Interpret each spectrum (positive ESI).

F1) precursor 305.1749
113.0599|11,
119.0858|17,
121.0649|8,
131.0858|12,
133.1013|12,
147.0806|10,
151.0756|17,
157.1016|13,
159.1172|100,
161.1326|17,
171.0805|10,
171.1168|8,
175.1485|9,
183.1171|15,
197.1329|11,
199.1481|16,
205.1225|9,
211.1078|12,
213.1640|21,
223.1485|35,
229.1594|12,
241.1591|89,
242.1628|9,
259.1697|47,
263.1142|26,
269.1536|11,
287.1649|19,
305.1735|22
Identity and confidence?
Ion formula C18H25O4+; adduct and structure open. RT 231 s.
Assigned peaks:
  305.1735: C18H25O4+ precursor
  287.1649: C18H23O3+
  269.1536: C18H21O2+
  259.1697: C17H23O2+
  241.1591: C17H21O+
  229.1594: C16H21O+
  223.1485: C17H19+
  213.1640: C16H21+
  205.1225: C13H17O2+
  199.1481: C15H19+
  197.1329: C15H17+
  183.1171: C14H15+
  175.1485: C13H19+
  171.1168: C13H15+
  171.0805: C12H11O+
  161.1326: C12H17+
  159.1172: C12H15+
  157.1016: C12H13+
  151.0756: C9H11O2+
  147.0806: C10H11O+
  133.1013: C10H13+
  131.0858: C10H11+
  121.0649: C8H9O+
  119.0858: C9H11+
  113.0599: C6H9O2+

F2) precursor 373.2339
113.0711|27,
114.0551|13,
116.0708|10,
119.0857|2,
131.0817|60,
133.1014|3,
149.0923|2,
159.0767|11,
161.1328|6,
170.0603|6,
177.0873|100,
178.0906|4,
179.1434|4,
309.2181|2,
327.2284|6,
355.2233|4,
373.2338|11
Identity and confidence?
Ion C18H33N2O6+, likely [M+H]+ of C18H32N2O6; structure open. RT 232 s.
Assigned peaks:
  373.2338: C18H33N2O6+ precursor
  355.2233: C18H31N2O5+
  327.2284: C17H31N2O4+
  177.0873: C6H13N2O4+
  170.0603: C11H8NO+
  161.1328: C12H17+
  159.0767: C6H11N2O3+
  131.0817: C5H11N2O2+
  116.0708: C5H10NO2+
  114.0551: C5H8NO2+
  113.0711: C5H9N2O+

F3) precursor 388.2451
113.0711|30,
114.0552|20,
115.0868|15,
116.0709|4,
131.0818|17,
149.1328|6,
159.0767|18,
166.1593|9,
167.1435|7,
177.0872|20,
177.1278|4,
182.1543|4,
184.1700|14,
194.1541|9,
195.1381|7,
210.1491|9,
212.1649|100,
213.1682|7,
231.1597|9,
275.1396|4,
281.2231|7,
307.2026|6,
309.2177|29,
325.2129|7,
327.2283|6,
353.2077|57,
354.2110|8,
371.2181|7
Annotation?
Ion C18H34N3O6+, likely [M+H]+ of C18H33N3O6; structure open. Likely class: Carboxylic acids and derivatives. RT 239 s.
Assigned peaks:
  371.2181: C18H31N2O6+
  353.2077: C18H29N2O5+
  327.2283: C17H31N2O4+
  325.2129: C17H29N2O4+
  309.2177: C17H29N2O3+
  307.2026: C17H27N2O3+
  281.2231: C16H29N2O2+
  275.1396: C15H19N2O3+
  231.1597: C12H23O4+
  212.1649: C12H22NO2+
  210.1491: C12H20NO2+
  195.1381: C12H19O2+
  194.1541: C12H20NO+
  184.1700: C11H22NO+
  177.1278: C12H17O+
  177.0872: C6H13N2O4+
  167.1435: C11H19O+
  166.1593: C11H20N+
  159.0767: C6H11N2O3+
  149.1328: C11H17+
  131.0818: C5H11N2O2+
  115.0868: C5H11N2O+
  114.0552: C5H8NO2+
  113.0711: C5H9N2O+
Candidates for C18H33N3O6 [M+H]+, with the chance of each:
  NC(=O)NCCCC(NC(=O)CCCCCCCCCCC(=O)O)C(=O)O (in silico) 0.23
  something else 0.77

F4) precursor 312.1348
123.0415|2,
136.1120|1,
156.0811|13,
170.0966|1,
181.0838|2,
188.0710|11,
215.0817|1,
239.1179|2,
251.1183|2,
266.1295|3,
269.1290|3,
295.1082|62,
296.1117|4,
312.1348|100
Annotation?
Ion formula C17H18N3O3+; adduct and structure open. RT 243 s.
Assigned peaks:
  312.1348: C17H18N3O3+ precursor
  295.1082: C17H15N2O3+
  269.1290: C16H17N2O2+
  266.1295: C16H16N3O+
  188.0710: C11H10NO2+
  156.0811: C11H10N+

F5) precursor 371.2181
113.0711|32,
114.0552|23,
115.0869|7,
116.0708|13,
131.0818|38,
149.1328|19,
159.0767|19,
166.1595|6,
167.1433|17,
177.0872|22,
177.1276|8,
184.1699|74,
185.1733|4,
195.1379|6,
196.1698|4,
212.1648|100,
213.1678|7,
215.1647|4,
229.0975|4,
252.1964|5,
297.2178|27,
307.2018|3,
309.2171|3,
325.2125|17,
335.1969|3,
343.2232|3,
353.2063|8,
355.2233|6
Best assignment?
Best ion formula, uncertain: C18H31N2O6+. RT 245 s.
Assigned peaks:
  353.2063: C18H29N2O5+
  325.2125: C17H29N2O4+
  297.2178: C16H29N2O3+
  252.1964: C15H26NO2+
  212.1648: C12H22NO2+
  196.1698: C12H22NO+
  195.1379: C12H19O2+
  184.1699: C11H22NO+
  177.1276: C12H17O+
  177.0872: C6H13N2O4+
  167.1433: C11H19O+
  166.1595: C11H20N+
  159.0767: C6H11N2O3+
  149.1328: C11H17+
  131.0818: C5H11N2O2+
  116.0708: C5H10NO2+
  115.0869: C5H11N2O+
  114.0552: C5H8NO2+
  113.0711: C5H9N2O+

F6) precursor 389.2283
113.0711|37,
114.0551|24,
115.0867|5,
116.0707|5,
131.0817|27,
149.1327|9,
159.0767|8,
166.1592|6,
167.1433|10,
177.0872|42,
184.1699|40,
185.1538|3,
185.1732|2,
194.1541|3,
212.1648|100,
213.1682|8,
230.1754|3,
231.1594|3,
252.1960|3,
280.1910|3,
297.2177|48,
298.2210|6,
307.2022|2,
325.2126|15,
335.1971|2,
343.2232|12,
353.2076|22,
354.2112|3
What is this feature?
Best ion formula, uncertain: C18H33N2O7+. RT 246 s.
Assigned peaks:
  353.2076: C18H29N2O5+
  343.2232: C17H31N2O5+
  325.2126: C17H29N2O4+
  297.2177: C16H29N2O3+
  212.1648: C12H22NO2+
  184.1699: C11H22NO+
  177.0872: C6H13N2O4+
  167.1433: C11H19O+
  166.1592: C11H20N+
  159.0767: C6H11N2O3+
  149.1327: C11H17+
  131.0817: C5H11N2O2+
  116.0707: C5H10NO2+
  115.0867: C5H11N2O+
  114.0551: C5H8NO2+
  113.0711: C5H9N2O+

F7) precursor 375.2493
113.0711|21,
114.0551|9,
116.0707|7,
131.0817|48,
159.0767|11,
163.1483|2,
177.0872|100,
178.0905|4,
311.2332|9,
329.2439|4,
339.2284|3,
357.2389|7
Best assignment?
Ion formula C18H35N2O6+; adduct and structure open. Likely class: Carboxylic acids and derivatives. RT 249 s.
Assigned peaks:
  357.2389: C18H33N2O5+
  329.2439: C17H33N2O4+
  311.2332: C17H31N2O3+
  177.0872: C6H13N2O4+
  159.0767: C6H11N2O3+
  131.0817: C5H11N2O2+
  116.0707: C5H10NO2+
  114.0551: C5H8NO2+
  113.0711: C5H9N2O+

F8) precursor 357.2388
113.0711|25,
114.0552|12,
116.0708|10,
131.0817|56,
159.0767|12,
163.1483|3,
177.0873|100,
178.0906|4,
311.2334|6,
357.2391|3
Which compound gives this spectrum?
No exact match. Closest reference: 3-hydroxylauroyl threonine, CCCCCCCCCC(O)CC(=O)NC(C(=O)O)C(C)O ([M+H-H2O]+ 300.2169), shifted by +57.0215 (+C2H3NO). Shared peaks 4, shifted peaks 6. That gives C18H33N2O5+. The link is tentative. RT 249 s.
Assigned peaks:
  357.2391: C18H33N2O5+ precursor
  311.2334: C17H31N2O3+
  177.0873: C6H13N2O4+
  163.1483: C12H19+
  159.0767: C6H11N2O3+
  131.0817: C5H11N2O2+
  116.0708: C5H10NO2+
  113.0711: C5H9N2O+

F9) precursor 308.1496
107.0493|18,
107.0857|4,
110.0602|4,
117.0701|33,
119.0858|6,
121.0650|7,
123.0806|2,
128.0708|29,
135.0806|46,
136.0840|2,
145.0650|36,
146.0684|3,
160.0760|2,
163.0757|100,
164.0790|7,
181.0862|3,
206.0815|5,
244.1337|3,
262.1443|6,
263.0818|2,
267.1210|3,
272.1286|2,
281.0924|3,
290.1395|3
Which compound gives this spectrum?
Ion C16H22NO5+, likely [M+H]+ of C16H21NO5; structure open. RT 250 s.
Assigned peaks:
  262.1443: C15H20NO3+
  206.0815: C11H12NO3+
  163.0757: C10H11O2+
  145.0650: C10H9O+
  135.0806: C9H11O+
  128.0708: C6H10NO2+
  121.0650: C8H9O+
  119.0858: C9H11+
  117.0701: C9H9+
  110.0602: C6H8NO+
  107.0493: C7H7O+

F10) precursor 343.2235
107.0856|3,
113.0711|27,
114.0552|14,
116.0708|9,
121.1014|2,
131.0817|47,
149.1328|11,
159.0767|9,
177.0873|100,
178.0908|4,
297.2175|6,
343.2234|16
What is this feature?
Level 3: related to FA 11:1 amide of glutamic acid, with +CH3N (+29.0265 Da). 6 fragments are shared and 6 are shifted. That gives C17H30N2O5 ([M+H]+). The link is tentative. RT 251 s.
Assigned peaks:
  343.2234: C17H31N2O5+ precursor
  297.2175: C16H29N2O3+
  177.0873: C6H13N2O4+
  159.0767: C6H11N2O3+
  149.1328: C11H17+
  131.0817: C5H11N2O2+
  121.1014: C9H13+
  114.0552: C5H8NO2+
  113.0711: C5H9N2O+
  107.0856: C8H11+

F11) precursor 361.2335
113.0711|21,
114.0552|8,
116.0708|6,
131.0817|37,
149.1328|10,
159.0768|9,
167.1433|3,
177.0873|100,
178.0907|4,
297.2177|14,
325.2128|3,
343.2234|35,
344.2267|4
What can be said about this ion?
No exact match. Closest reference: 3-hydroxyundecanoyl glutamic acid, CCCCCCCCC(O)CC(=O)NC(CCC(=O)O)C(=O)O ([M+H]+ 332.2068), shifted by +29.0265 (+CH3N). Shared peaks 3, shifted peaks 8. Ion C17H33N2O6+, neutral C17H32N2O6. Treat the relationship as a lead only. RT 251 s.
Assigned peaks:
  343.2234: C17H31N2O5+
  325.2128: C17H29N2O4+
  177.0873: C6H13N2O4+
  167.1433: C11H19O+
  159.0768: C6H11N2O3+
  149.1328: C11H17+
  131.0817: C5H11N2O2+
  114.0552: C5H8NO2+
  113.0711: C5H9N2O+

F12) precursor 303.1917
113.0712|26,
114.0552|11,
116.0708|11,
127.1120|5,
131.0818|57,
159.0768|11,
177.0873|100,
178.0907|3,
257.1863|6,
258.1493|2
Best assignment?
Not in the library, but it fragments like a known compound (CCCCCCCC(=O)NC(CCO)C(=O)O) offset by +57.0215 = +C2H3NO. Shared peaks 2, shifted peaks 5. So [M+H]+ of C14H26N2O5. The formula is firmer than the structure. RT 254 s.
Assigned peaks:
  257.1863: C13H25N2O3+
  177.0873: C6H13N2O4+
  159.0768: C6H11N2O3+
  131.0818: C5H11N2O2+
  127.1120: C8H15O+
  116.0708: C5H10NO2+
  113.0712: C5H9N2O+

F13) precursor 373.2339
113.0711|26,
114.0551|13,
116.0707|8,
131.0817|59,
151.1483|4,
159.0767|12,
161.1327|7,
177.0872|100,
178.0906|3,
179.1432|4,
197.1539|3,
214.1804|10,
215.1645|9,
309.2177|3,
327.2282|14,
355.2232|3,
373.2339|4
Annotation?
Ion C18H33N2O6+, likely [M+H]+ of C18H32N2O6; structure open. RT 255 s.
Assigned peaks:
  373.2339: C18H33N2O6+ precursor
  327.2282: C17H31N2O4+
  215.1645: C12H23O3+
  214.1804: C12H24NO2+
  177.0872: C6H13N2O4+
  161.1327: C12H17+
  159.0767: C6H11N2O3+
  151.1483: C11H19+
  131.0817: C5H11N2O2+
  116.0707: C5H10NO2+
  114.0551: C5H8NO2+
  113.0711: C5H9N2O+

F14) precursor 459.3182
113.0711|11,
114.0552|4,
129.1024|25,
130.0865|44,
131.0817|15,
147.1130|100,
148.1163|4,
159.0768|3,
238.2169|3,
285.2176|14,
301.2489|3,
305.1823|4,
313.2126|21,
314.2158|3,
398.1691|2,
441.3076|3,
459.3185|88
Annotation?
Ion C22H43N4O6+, likely [M+H]+ of C22H42N4O6; structure open. Likely class: Carboxylic acids and derivatives. RT 255 s.
Assigned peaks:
  459.3185: C22H43N4O6+ precursor
  313.2126: C16H29N2O4+
  305.1823: C12H25N4O5+
  285.2176: C15H29N2O3+
  147.1130: C6H15N2O2+
  131.0817: C5H11N2O2+
  130.0865: C6H12NO2+
  129.1024: C6H13N2O+
  114.0552: C5H8NO2+
  113.0711: C5H9N2O+

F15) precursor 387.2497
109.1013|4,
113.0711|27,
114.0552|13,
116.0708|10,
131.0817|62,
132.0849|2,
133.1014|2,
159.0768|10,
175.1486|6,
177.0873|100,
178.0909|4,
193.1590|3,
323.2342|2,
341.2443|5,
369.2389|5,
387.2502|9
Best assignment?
Ion C19H35N2O6+, likely [M+H]+ of C19H34N2O6; structure open. RT 259 s.
Assigned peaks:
  387.2502: C19H35N2O6+ precursor
  369.2389: C19H33N2O5+
  341.2443: C18H33N2O4+
  177.0873: C6H13N2O4+
  175.1486: C13H19+
  159.0768: C6H11N2O3+
  131.0817: C5H11N2O2+
  116.0708: C5H10NO2+
  114.0552: C5H8NO2+
  113.0711: C5H9N2O+

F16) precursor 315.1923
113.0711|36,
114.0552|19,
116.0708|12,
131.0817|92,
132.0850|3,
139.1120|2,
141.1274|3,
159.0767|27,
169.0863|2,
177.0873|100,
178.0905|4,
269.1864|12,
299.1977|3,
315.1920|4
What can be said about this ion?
Ion C15H27N2O5+, likely [M+H]+ of C15H26N2O5; structure open. RT 273 s.
Assigned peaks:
  315.1920: C15H27N2O5+ precursor
  269.1864: C14H25N2O3+
  177.0873: C6H13N2O4+
  159.0767: C6H11N2O3+
  131.0817: C5H11N2O2+
  116.0708: C5H10NO2+
  114.0552: C5H8NO2+
  113.0711: C5H9N2O+

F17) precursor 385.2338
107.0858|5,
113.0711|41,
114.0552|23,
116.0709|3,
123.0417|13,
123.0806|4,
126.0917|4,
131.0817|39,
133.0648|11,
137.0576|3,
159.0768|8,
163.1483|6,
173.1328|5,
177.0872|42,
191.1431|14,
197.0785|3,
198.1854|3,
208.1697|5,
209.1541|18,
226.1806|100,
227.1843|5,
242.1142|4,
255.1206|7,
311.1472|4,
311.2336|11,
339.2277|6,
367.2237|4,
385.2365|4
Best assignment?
Best ion formula, uncertain: C19H33N2O6+. RT 274 s.
Assigned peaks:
  385.2365: C19H33N2O6+ precursor
  367.2237: C19H31N2O5+
  339.2277: C18H31N2O4+
  311.2336: C17H31N2O3+
  311.1472: C16H23O6+
  226.1806: C13H24NO2+
  209.1541: C13H21O2+
  208.1697: C13H22NO+
  191.1431: C13H19O+
  177.0872: C6H13N2O4+
  173.1328: C13H17+
  163.1483: C12H19+
  159.0768: C6H11N2O3+
  133.0648: C9H9O+
  131.0817: C5H11N2O2+
  126.0917: C7H12NO+
  114.0552: C5H8NO2+
  113.0711: C5H9N2O+
  107.0858: C8H11+

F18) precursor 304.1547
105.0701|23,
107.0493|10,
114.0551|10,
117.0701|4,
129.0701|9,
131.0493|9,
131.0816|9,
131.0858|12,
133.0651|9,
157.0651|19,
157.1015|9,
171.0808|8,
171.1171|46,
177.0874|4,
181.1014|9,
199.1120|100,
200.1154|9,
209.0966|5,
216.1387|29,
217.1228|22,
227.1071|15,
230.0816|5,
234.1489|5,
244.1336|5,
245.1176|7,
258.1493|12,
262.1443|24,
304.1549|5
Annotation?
Ion C17H22NO4+, likely [M+H]+ of C17H21NO4; structure open. RT 277 s.
Assigned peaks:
  304.1549: C17H22NO4+ precursor
  262.1443: C15H20NO3+
  258.1493: C16H20NO2+
  245.1176: C15H17O3+
  244.1336: C15H18NO2+
  234.1489: C14H20NO2+
  230.0816: C13H12NO3+
  227.1071: C15H15O2+
  217.1228: C14H17O2+
  216.1387: C14H18NO+
  209.0966: C15H13O+
  199.1120: C14H15O+
  181.1014: C14H13+
  171.1171: C13H15+
  171.0808: C12H11O+
  157.1015: C12H13+
  157.0651: C11H9O+
  133.0651: C9H9O+
  131.0858: C10H11+
  131.0493: C9H7O+
  129.0701: C10H9+
  117.0701: C9H9+
  114.0551: C5H8NO2+
  107.0493: C7H7O+
  105.0701: C8H9+

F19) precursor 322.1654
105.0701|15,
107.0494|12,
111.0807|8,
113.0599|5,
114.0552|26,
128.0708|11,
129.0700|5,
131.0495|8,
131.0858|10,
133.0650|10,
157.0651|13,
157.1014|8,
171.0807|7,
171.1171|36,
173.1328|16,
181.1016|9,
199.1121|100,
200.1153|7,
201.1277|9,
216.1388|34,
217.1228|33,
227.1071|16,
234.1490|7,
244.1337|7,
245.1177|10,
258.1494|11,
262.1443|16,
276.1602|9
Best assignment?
Ion C17H24NO5+, likely [M+H]+ of C17H23NO5; structure open. RT 277 s.
Assigned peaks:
  276.1602: C16H22NO3+
  262.1443: C15H20NO3+
  258.1494: C16H20NO2+
  245.1177: C15H17O3+
  244.1337: C15H18NO2+
  234.1490: C14H20NO2+
  227.1071: C15H15O2+
  217.1228: C14H17O2+
  216.1388: C14H18NO+
  201.1277: C14H17O+
  199.1121: C14H15O+
  181.1016: C14H13+
  173.1328: C13H17+
  171.1171: C13H15+
  171.0807: C12H11O+
  157.1014: C12H13+
  157.0651: C11H9O+
  133.0650: C9H9O+
  131.0858: C10H11+
  131.0495: C9H7O+
  129.0700: C10H9+
  128.0708: C6H10NO2+
  114.0552: C5H8NO2+
  113.0599: C6H9O2+
  111.0807: C7H11O+
  107.0494: C7H7O+
  105.0701: C8H9+

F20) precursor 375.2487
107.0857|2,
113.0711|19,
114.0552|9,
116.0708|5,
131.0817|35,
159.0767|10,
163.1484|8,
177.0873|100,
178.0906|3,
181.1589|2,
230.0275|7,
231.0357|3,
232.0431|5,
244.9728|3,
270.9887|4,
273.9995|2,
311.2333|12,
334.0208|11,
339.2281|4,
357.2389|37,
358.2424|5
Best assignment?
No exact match. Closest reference: 3-hydroxylauroyl threonine, CCCCCCCCCC(O)CC(=O)NC(C(=O)O)C(C)O ([M+H]+ 318.2275), shifted by +57.0215 (+C2H3NO). 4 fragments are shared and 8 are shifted. That gives C18H34N2O6 ([M+H]+). Treat the relationship as a lead only. RT 281 s.
Assigned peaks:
  357.2389: C18H33N2O5+
  339.2281: C18H31N2O4+
  311.2333: C17H31N2O3+
  181.1589: C12H21O+
  177.0873: C6H13N2O4+
  163.1484: C12H19+
  159.0767: C6H11N2O3+
  131.0817: C5H11N2O2+
  113.0711: C5H9N2O+
  107.0857: C8H11+

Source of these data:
Sample origin: Streptomyces sp.
Mass spectrometer: Q Exactive
Study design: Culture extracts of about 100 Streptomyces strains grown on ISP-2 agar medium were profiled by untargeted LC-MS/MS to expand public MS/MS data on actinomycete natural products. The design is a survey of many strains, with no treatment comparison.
Medium: ISP-2 agar
Extract: methanol
Material: culture extract
Method: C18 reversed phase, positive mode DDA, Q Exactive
Time: 14 days
Project: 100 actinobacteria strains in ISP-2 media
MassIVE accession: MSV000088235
